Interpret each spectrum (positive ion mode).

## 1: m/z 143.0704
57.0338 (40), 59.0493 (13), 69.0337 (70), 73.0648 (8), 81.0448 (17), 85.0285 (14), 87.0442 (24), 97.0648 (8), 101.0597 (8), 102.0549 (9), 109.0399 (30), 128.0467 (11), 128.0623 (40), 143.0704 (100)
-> Ion formula C7H11O3+; adduct and structure open. (p = 0.97). Observed at 631 s.
Peak formulas, by exact mass: 57.0338: C3H5O+ loss of C4H6O2; 59.0493: C3H7O+ loss of C4H4O2; 69.0337: C4H5O+ loss of C3H6O2; 73.0648: C4H9O+ loss of C3H2O2; 85.0285: C4H5O2+ loss of C3H6O; 87.0442: C4H7O2+ loss of C3H4O; 97.0648: C6H9O+ loss of CH2O2; 101.0597: C5H9O2+ loss of C2H2O; 143.0704: precursor
Structure candidates for C7H10O3 [M+H]+, most likely first: Glycidyl methacrylate, C=C(C)C(=O)OCC1CO1: 0.16; 4-hydroxybut-2-ynyl propanoate, CCC(=O)OCC#CCO: 0.03; none of these: 0.81

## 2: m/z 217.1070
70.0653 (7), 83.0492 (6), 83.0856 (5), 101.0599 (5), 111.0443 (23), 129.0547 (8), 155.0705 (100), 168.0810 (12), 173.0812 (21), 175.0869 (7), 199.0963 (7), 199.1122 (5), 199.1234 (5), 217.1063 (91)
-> Unassigned. Observed at 634 s.

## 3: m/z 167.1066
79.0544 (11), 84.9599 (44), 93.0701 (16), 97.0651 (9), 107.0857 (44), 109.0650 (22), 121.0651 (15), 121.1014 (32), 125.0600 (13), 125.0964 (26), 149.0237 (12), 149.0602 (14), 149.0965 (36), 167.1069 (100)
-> Ion formula C10H15O2+; adduct and structure open. (p = 1.00). Observed at 636 s.
Peak formulas, by exact mass: 79.0544: C6H7+ loss of C4H8O2; 93.0701: C7H9+ loss of C3H6O2; 97.0651: C6H9O+ loss of C4H6O; 107.0857: C8H11+ loss of C2H4O2; 109.0650: C7H9O+ loss of C3H6O; 121.0651: C8H9O+ loss of C2H6O; 121.1014: C9H13+ loss of CH2O2; 125.0600: C7H9O2+ loss of C3H6; 125.0964: C8H13O+ loss of C2H2O; 149.0965: C10H13O+ loss of H2O; 167.1069: precursor

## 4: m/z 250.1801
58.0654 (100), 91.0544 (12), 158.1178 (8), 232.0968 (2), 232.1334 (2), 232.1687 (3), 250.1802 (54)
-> Ion formula C15H24NO2+; adduct and structure open. (p = 1.00). Observed at 636 s.
Peak formulas, by exact mass: 58.0654: C3H8N+; 91.0544: C7H7+; 158.1178: C8H16NO2+ loss of C7H8; 250.1802: precursor

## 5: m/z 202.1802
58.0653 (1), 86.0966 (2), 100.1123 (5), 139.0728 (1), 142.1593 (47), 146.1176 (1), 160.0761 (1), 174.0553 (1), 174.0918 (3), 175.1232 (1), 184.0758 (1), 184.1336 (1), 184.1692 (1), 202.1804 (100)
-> Likely formula C11H23NO2 ([M+H]+, ion C11H24NO2+). Class: Carboxylic acids and derivatives. (p = 0.96). Observed at 639 s.
Peak formulas, by exact mass: 100.1123: C6H14N+; 142.1593: C9H20N+ loss of C2H4O2; 202.1804: precursor

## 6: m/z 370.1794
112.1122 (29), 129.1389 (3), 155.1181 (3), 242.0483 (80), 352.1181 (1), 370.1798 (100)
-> [M+H]+ of C17H27N3O4S: Amisulpride, CCN1CCCC1CNC(=O)c1cc(S(=O)(=O)CC)c(N)cc1OC. Class: Benzene and substituted derivatives. (p = 0.97). Observed at 639 s.
Peak formulas, by exact mass: 112.1122: C7H14N+ from *CC1CCCN1CC; 242.0483: C10H12NO4S+ from *C(=O)c1cc(S(=O)(=O)CC)c(N)cc1OC; 370.1798: precursor
Structure candidates for C17H27N3O4S [M+H]+, most likely first: Amisulpride, CCN1CCCC1CNC(=O)c1cc(S(=O)(=O)CC)c(N)cc1OC: 0.97; none of these: 0.03

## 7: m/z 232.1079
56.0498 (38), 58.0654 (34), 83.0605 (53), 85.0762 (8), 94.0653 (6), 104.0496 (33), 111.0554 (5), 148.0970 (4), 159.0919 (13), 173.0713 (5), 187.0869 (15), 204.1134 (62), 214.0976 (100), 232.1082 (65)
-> [M+H]+ of 4-Formylaminoantipyrine (C12H13N3O2); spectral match. Cc1c(NC=O)c(=O)n(-c2ccccc2)n1C. Class: Organoheterocyclic compounds / Azoles. Observed at 641 s.
Peak formulas, by exact mass: 56.0498: C3H6N+; 58.0654: C3H8N+; 83.0605: C4H7N2+; 85.0762: C4H9N2+; 94.0653: C6H8N+; 104.0496: C7H6N+; 111.0554: C5H7N2O+; 159.0919: C10H11N2+ loss of C2H3NO2; 173.0713: C10H9N2O+ loss of C2H5NO; 187.0869: C11H11N2O+ loss of CH3NO; 204.1134: C11H14N3O+ loss of CO; 214.0976: C12H12N3O+ loss of H2O; 232.1082: precursor

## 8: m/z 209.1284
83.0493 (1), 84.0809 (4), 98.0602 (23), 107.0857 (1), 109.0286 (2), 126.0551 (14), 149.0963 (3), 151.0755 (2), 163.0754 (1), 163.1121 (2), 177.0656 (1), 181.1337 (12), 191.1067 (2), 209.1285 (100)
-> Ion formula C11H17N2O2+; adduct and structure open. (p = 0.93). Observed at 642 s.
Peak formulas, by exact mass: 83.0493: C5H7O+; 84.0809: C5H10N+; 98.0602: C5H8NO+; 107.0857: C8H11+; 109.0286: C6H5O2+; 126.0551: C6H8NO2+ loss of C5H9N; 149.0963: C10H13O+ loss of CH4N2O; 151.0755: C9H11O2+ loss of C2H6N2; 163.0754: C10H11O2+ loss of CH6N2; 181.1337: C10H17N2O+ loss of CO; 209.1285: precursor

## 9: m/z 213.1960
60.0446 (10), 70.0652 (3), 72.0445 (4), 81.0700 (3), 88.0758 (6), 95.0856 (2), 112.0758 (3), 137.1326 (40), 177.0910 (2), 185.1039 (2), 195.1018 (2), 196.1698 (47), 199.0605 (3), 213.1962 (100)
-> Ion formula C12H25N2O+; adduct and structure open. (p = 0.99). Observed at 644 s.
Peak formulas, by exact mass: 60.0446: C2H6NO+; 70.0652: C4H8N+; 72.0445: C3H6NO+; 81.0700: C6H9+; 88.0758: C4H10NO+; 95.0856: C7H11+; 112.0758: C6H10NO+; 137.1326: C10H17+ loss of C2H8N2O; 196.1698: C12H22NO+ loss of NH3; 213.1962: precursor

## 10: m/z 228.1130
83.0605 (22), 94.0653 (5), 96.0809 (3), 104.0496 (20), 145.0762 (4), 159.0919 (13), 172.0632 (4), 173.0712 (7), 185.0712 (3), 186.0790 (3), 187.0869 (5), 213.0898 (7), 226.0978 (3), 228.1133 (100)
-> Ion formula C13H14N3O+; adduct and structure open. (p = 1.00). Observed at 649 s.
Peak formulas, by exact mass: 83.0605: C4H7N2+; 94.0653: C6H8N+; 96.0809: C6H10N+; 104.0496: C7H6N+; 145.0762: C9H9N2+ loss of C4H5NO; 159.0919: C10H11N2+ loss of C3H3NO; 172.0632: C10H8N2O+•; 173.0712: C10H9N2O+ loss of C3H5N; 185.0712: C11H9N2O+ loss of C2H5N; 186.0790: C11H10N2O+•; 187.0869: C11H11N2O+ loss of C2H3N; 213.0898: C12H11N3O+•; 228.1133: precursor

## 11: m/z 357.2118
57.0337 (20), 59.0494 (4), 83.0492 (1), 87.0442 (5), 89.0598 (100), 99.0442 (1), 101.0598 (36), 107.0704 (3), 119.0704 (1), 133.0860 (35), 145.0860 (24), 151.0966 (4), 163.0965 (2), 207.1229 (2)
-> Likely formula C15H32O9 ([M+H]+, ion C15H33O9+). Class: Glycerolipids. (p = 0.99). Observed at 650 s.
Peak formulas, by exact mass: 57.0337: C3H5O+; 59.0494: C3H7O+; 87.0442: C4H7O2+; 89.0598: C4H9O2+; 101.0598: C5H9O2+; 133.0860: C6H13O3+; 145.0860: C7H13O3+
Structure candidates for C15H32O9 [M+H]+, most likely first: 1,3-bis[2-[2-(2-hydroxyethoxy)ethoxy]ethoxy]propan-2-ol, OCCOCCOCCOCC(O)COCCOCCOCCO: 0.16; none of these: 0.84

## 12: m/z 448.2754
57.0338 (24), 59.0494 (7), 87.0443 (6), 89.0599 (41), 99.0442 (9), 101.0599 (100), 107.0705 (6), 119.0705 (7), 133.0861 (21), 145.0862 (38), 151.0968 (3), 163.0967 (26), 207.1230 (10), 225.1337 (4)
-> Likely formula C18H38O11 ([M+NH4]+, ion C18H42NO11+). Class: Organooxygen compounds. (p = 0.99). Observed at 656 s.
Peak formulas, by exact mass: 57.0338: C3H5O+; 59.0494: C3H7O+; 87.0443: C4H7O2+; 89.0599: C4H9O2+; 99.0442: C5H7O2+; 101.0599: C5H9O2+; 107.0705: C4H11O3+; 119.0705: C5H11O3+; 133.0861: C6H13O3+; 145.0862: C7H13O3+; 163.0967: C7H15O4+; 207.1230: C9H19O5+; 225.1337: C9H21O6+

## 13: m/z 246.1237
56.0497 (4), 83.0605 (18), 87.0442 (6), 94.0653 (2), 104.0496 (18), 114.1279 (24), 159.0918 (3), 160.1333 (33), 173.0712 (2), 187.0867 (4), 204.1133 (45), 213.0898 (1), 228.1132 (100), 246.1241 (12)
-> [M+H]+ of C13H15N3O2: 4-Acetamidoantipyrine, CC(=O)Nc1c(C)n(C)n(-c2ccccc2)c1=O. Class: Azoles. (p = 1.00). Observed at 658 s.
Peak formulas, by exact mass: 56.0497: C3H6N+; 83.0605: C4H7N2+; 87.0442: C4H7O2+; 104.0496: C7H6N+; 204.1133: C11H14N3O+ loss of C2H2O; 228.1132: C13H14N3O+ loss of H2O; 246.1241: precursor
Structure candidates for C13H15N3O2 [M+H]+, most likely first: 4-Acetamidoantipyrine, CC(=O)Nc1c(C)n(C)n(-c2ccccc2)c1=O: 1.00; none of these: 0.00

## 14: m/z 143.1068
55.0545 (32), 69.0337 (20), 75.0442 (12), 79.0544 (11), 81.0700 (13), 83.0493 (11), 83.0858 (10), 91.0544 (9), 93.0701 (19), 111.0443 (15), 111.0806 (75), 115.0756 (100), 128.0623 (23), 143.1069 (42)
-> Ion formula C8H15O2+; adduct and structure open. (p = 1.00). Observed at 664 s.
Peak formulas, by exact mass: 55.0545: C4H7+ loss of C4H8O2; 69.0337: C4H5O+ loss of C4H10O; 75.0442: C3H7O2+ loss of C5H8; 79.0544: C6H7+ loss of C2H8O2; 81.0700: C6H9+ loss of C2H6O2; 83.0493: C5H7O+ loss of C3H8O; 83.0858: C6H11+ loss of C2H4O2; 91.0544: C7H7+ loss of CH8O2; 93.0701: C7H9+ loss of CH6O2; 111.0806: C7H11O+ loss of CH4O; 115.0756: C6H11O2+ loss of C2H4; 143.1069: precursor

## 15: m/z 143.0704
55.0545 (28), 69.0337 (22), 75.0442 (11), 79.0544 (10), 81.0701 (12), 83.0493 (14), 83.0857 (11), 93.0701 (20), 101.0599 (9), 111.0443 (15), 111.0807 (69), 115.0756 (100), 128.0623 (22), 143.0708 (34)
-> Ion formula C7H11O3+; adduct and structure open. (p = 1.00). Observed at 665 s.
Peak formulas, by exact mass: 55.0545: C4H7+ loss of C3H4O3; 69.0337: C4H5O+ loss of C3H6O2; 75.0442: C3H7O2+ loss of C4H4O; 79.0544: C6H7+ loss of CH2O2 + H2O; 81.0701: C6H9+ loss of CH2O3; 83.0493: C5H7O+ loss of C2H4O2; 101.0599: C5H9O2+ loss of C2H2O; 111.0443: C6H7O2+ loss of CH4O; 115.0756: C6H11O2+ loss of CO; 143.0708: precursor

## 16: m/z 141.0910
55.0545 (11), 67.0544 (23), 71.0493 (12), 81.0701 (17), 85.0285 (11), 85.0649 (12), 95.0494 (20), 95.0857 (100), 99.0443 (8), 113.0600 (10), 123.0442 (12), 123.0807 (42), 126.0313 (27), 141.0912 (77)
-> Likely formula C8H12O2 ([M+H]+, ion C8H13O2+). (p = 0.77). Observed at 666 s.
Peak formulas, by exact mass: 55.0545: C4H7+ loss of C4H6O2; 67.0544: C5H7+ loss of C3H6O2; 71.0493: C4H7O+ loss of C4H6O; 81.0701: C6H9+ loss of C2H4O2; 85.0285: C4H5O2+ loss of C4H8; 85.0649: C5H9O+ loss of C3H4O; 95.0494: C6H7O+ loss of C2H6O; 95.0857: C7H11+ loss of CH2O2; 99.0443: C5H7O2+ loss of C3H6; 113.0600: C6H9O2+ loss of C2H4; 123.0807: C8H11O+ loss of H2O; 141.0912: precursor

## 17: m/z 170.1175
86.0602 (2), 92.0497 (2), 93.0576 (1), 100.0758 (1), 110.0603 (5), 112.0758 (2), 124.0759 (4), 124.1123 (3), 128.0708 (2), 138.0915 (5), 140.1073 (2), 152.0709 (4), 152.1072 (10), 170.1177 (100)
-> Ion formula C9H16NO2+; adduct and structure open. (p = 0.99). Observed at 671 s.
Peak formulas, by exact mass: 86.0602: C4H8NO+ loss of C5H8O; 92.0497: C6H6N+ loss of C3H10O2; 93.0576: C6H7N+•; 100.0758: C5H10NO+ loss of C4H6O; 110.0603: C6H8NO+ loss of C3H8O; 112.0758: C6H10NO+ loss of C3H6O; 124.0759: C7H10NO+ loss of C2H6O; 124.1123: C8H14N+ loss of CH2O2; 128.0708: C6H10NO2+ loss of C3H6; 138.0915: C8H12NO+ loss of CH4O; 140.1073: C8H14NO+ loss of CH2O; 152.1072: C9H14NO+ loss of H2O; 170.1177: precursor

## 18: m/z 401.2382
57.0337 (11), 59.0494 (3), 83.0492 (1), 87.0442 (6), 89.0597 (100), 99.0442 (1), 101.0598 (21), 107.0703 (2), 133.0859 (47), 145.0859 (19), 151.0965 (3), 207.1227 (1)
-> Likely formula C17H36O10 ([M+H]+, ion C17H37O10+). (p = 1.00). Observed at 673 s.
Peak formulas, by exact mass: 57.0337: C3H5O+; 87.0442: C4H7O2+; 89.0597: C4H9O2+; 101.0598: C5H9O2+; 133.0859: C6H13O3+; 145.0859: C7H13O3+
Structure candidates for C17H36O10 [M+H]+, most likely first: OCCOCCOCCOCCOCC(O)COCCOCCOCCO (in silico): 0.08; OCCOCCOCCOCCOCC(CO)OCCOCCOCCO (in silico): 0.03; none of these: 0.89

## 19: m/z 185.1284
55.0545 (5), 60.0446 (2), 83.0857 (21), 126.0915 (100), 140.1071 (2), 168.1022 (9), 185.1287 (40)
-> Ion formula C9H17N2O2+; adduct and structure open. (p = 0.94). Observed at 674 s.
Peak formulas, by exact mass: 55.0545: C4H7+; 83.0857: C6H11+; 126.0915: C7H12NO+ loss of C2H5NO; 168.1022: C9H14NO2+ loss of NH3; 185.1287: precursor

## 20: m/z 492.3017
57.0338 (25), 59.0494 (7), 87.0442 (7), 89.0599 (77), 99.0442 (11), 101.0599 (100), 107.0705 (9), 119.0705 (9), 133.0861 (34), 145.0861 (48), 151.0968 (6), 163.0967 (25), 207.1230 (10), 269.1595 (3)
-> Likely formula C20H42O12 ([M+NH4]+, ion C20H46NO12+). (p = 0.99). Observed at 674 s.
Peak formulas, by exact mass: 57.0338: C3H5O+; 59.0494: C3H7O+; 87.0442: C4H7O2+; 89.0599: C4H9O2+; 99.0442: C5H7O2+; 101.0599: C5H9O2+; 107.0705: C4H11O3+; 119.0705: C5H11O3+; 133.0861: C6H13O3+; 145.0861: C7H13O3+; 151.0968: C6H15O4+; 163.0967: C7H15O4+; 207.1230: C9H19O5+
Structure candidates for C20H42O12 [M+NH4]+, most likely first: OCCOCCOCCOCC(O)COCCOCC(O)COCCOCCOCCO (in silico): 0.14; none of these: 0.86

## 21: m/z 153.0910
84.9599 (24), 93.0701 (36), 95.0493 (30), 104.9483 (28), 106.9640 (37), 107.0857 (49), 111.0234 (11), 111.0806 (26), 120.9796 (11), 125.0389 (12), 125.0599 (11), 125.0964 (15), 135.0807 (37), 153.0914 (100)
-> Ion formula C9H13O2+; adduct and structure open. (p = 0.96). Observed at 675 s.
Peak formulas, by exact mass: 93.0701: C7H9+ loss of C2H4O2; 95.0493: C6H7O+ loss of C3H6O; 107.0857: C8H11+ loss of CH2O2; 111.0806: C7H11O+ loss of C2H2O; 125.0599: C7H9O2+ loss of C2H4; 125.0964: C8H13O+ loss of CO; 135.0807: C9H11O+ loss of H2O; 153.0914: precursor

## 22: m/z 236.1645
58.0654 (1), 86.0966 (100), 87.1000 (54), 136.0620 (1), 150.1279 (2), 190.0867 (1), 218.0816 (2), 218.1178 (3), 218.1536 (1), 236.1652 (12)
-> Likely formula C14H21NO2 ([M+H]+, ion C14H22NO2+). (p = 0.95). Observed at 678 s.
Peak formulas, by exact mass: 86.0966: C5H12N+; 236.1652: precursor
Structure candidates for C14H21NO2 [M+H]+, most likely first: 3-(diethylamino)-1-(4-methoxyphenyl)propan-1-one, CCN(CC)CCC(=O)c1ccc(OC)cc1: 0.17; none of these: 0.83

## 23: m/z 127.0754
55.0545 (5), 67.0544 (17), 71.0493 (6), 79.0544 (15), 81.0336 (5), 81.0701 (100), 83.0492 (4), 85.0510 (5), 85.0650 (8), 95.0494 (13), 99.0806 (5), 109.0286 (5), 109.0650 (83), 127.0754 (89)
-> Ion formula C7H11O2+; adduct and structure open. (p = 1.00). Observed at 679 s.
Peak formulas, by exact mass: 55.0545: C4H7+ loss of C3H4O2; 67.0544: C5H7+ loss of C2H4O2; 71.0493: C4H7O+ loss of C3H4O; 79.0544: C6H7+ loss of CH4O2; 81.0336: C5H5O+ loss of C2H6O; 81.0701: C6H9+ loss of CH2O2; 83.0492: C5H7O+ loss of C2H4O; 85.0650: C5H9O+ loss of C2H2O; 95.0494: C6H7O+ loss of CH4O; 99.0806: C6H11O+ loss of CO; 109.0650: C7H9O+ loss of H2O; 127.0754: precursor

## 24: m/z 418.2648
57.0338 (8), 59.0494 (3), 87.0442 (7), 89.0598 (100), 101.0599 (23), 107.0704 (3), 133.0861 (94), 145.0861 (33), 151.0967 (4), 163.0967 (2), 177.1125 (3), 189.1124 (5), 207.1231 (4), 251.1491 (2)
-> Likely formula C17H36O10 ([M+NH4]+, ion C17H40NO10+). Class: Glycerolipids. (p = 0.99). Observed at 682 s.
Peak formulas, by exact mass: 57.0338: C3H5O+; 87.0442: C4H7O2+; 89.0598: C4H9O2+; 101.0599: C5H9O2+; 133.0861: C6H13O3+; 145.0861: C7H13O3+; 151.0967: C6H15O4+; 189.1124: C9H17O4+; 207.1231: C9H19O5+
Structure candidates for C17H36O10 [M+NH4]+, most likely first: OCCOCCOCCOCCOCCOCC(O)COCCOCCO (in silico): 0.08; OCCOCCOCCOCCOCC(O)COCCOCCOCCO (in silico): 0.07; none of these: 0.85

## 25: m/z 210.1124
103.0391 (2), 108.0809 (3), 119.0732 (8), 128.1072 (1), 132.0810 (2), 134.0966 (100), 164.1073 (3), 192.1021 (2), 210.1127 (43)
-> Likely formula C11H15NO3 ([M+H]+, ion C11H16NO3+). (p = 0.97). Observed at 683 s.
Peak formulas, by exact mass: 134.0966: C9H12N+ loss of C2H4O3; 210.1127: precursor
Structure candidates for C11H15NO3 [M+H]+, most likely first: CCc1ccc(CCOC(=O)CO)nc1 (in silico): 0.11; none of these: 0.89

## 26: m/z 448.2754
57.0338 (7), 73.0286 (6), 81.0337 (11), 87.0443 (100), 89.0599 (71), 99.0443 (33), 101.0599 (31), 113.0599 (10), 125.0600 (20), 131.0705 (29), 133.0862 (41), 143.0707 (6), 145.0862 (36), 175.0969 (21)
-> Likely formula C18H38O11 ([M+NH4]+, ion C18H42NO11+). (p = 0.96). Observed at 684 s.
Peak formulas, by exact mass: 57.0338: C3H5O+; 73.0286: C3H5O2+; 81.0337: C5H5O+; 87.0443: C4H7O2+; 89.0599: C4H9O2+; 99.0443: C5H7O2+; 101.0599: C5H9O2+; 113.0599: C6H9O2+; 125.0600: C7H9O2+; 131.0705: C6H11O3+; 133.0862: C6H13O3+; 143.0707: C7H11O3+; 145.0862: C7H13O3+; 175.0969: C8H15O4+

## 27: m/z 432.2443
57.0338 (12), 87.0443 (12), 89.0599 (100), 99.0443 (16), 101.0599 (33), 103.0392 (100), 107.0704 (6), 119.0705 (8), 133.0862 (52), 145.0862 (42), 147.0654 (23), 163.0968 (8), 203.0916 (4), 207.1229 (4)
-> Likely formula C17H34O11 ([M+NH4]+, ion C17H38NO11+). (p = 0.96). Observed at 686 s.
Peak formulas, by exact mass: 57.0338: C3H5O+; 87.0443: C4H7O2+; 89.0599: C4H9O2+; 99.0443: C5H7O2+; 101.0599: C5H9O2+; 103.0392: C4H7O3+; 107.0704: C4H11O3+; 119.0705: C5H11O3+; 133.0862: C6H13O3+; 145.0862: C7H13O3+; 147.0654: C6H11O4+; 163.0968: C7H15O4+; 203.0916: C9H15O5+; 207.1229: C9H19O5+

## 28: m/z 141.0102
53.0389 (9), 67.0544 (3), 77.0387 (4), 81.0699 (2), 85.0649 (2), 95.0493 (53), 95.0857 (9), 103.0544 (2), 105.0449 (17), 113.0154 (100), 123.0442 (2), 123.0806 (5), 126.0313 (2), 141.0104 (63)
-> Likely formula C7H5ClO ([M+H]+, ion C7H6ClO+). Class: Benzene and substituted derivatives. (p = 0.96). Observed at 688 s.
Peak formulas, by exact mass: 53.0389: C4H5+ loss of C3HClO; 77.0387: C6H5+ loss of CHClO; 113.0154: C6H6Cl+ loss of CO; 141.0104: precursor
Structure candidates for C7H5ClO [M+H]+, most likely first: 4-Chlorobenzaldehyde, O=Cc1ccc(Cl)cc1: 0.41; 2-Chlorobenzaldehyde, O=Cc1ccccc1Cl: 0.13; 3-chlorobenzaldehyde, O=Cc1cccc(Cl)c1: 0.10; none of these: 0.36

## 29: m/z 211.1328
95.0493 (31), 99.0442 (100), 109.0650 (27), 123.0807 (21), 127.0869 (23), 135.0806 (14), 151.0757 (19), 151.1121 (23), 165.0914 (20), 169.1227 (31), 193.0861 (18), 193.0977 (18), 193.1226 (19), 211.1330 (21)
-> Ion formula C12H19O3+; adduct and structure open. (p = 1.00). Observed at 694 s.
Peak formulas, by exact mass: 95.0493: C6H7O+; 99.0442: C5H7O2+; 109.0650: C7H9O+; 123.0807: C8H11O+ loss of C4H8O2; 135.0806: C9H11O+ loss of C3H8O2; 151.0757: C9H11O2+ loss of C3H8O; 151.1121: C10H15O+ loss of C2H4O2; 165.0914: C10H13O2+ loss of C2H6O; 169.1227: C10H17O2+ loss of C2H2O; 193.1226: C12H17O2+ loss of H2O; 211.1330: precursor

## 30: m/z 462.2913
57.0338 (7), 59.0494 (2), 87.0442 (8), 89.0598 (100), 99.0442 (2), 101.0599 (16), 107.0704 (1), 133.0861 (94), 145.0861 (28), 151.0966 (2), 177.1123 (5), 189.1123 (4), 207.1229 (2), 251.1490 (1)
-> Likely formula C19H40O11 ([M+NH4]+, ion C19H44NO11+). Class: Glycerolipids. (p = 0.99). Observed at 697 s.
Peak formulas, by exact mass: 57.0338: C3H5O+; 87.0442: C4H7O2+; 89.0598: C4H9O2+; 101.0599: C5H9O2+; 133.0861: C6H13O3+; 145.0861: C7H13O3+; 177.1123: C8H17O4+
Structure candidates for C19H40O11 [M+NH4]+, most likely first: OCCOCCOCCOCCOCC(O)COCCOCCOCCOCCO (in silico): 0.06; OCCOCCOCCOCCOCCOCC(O)COCCOCCOCCO (in silico): 0.05; none of these: 0.89

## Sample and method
Instrument: Q Exactive HF
Material: river surface water
Method: LC-HRMS Q Exactive HF, positive mode
Setting: river, Luxembourg monitoring
Extract: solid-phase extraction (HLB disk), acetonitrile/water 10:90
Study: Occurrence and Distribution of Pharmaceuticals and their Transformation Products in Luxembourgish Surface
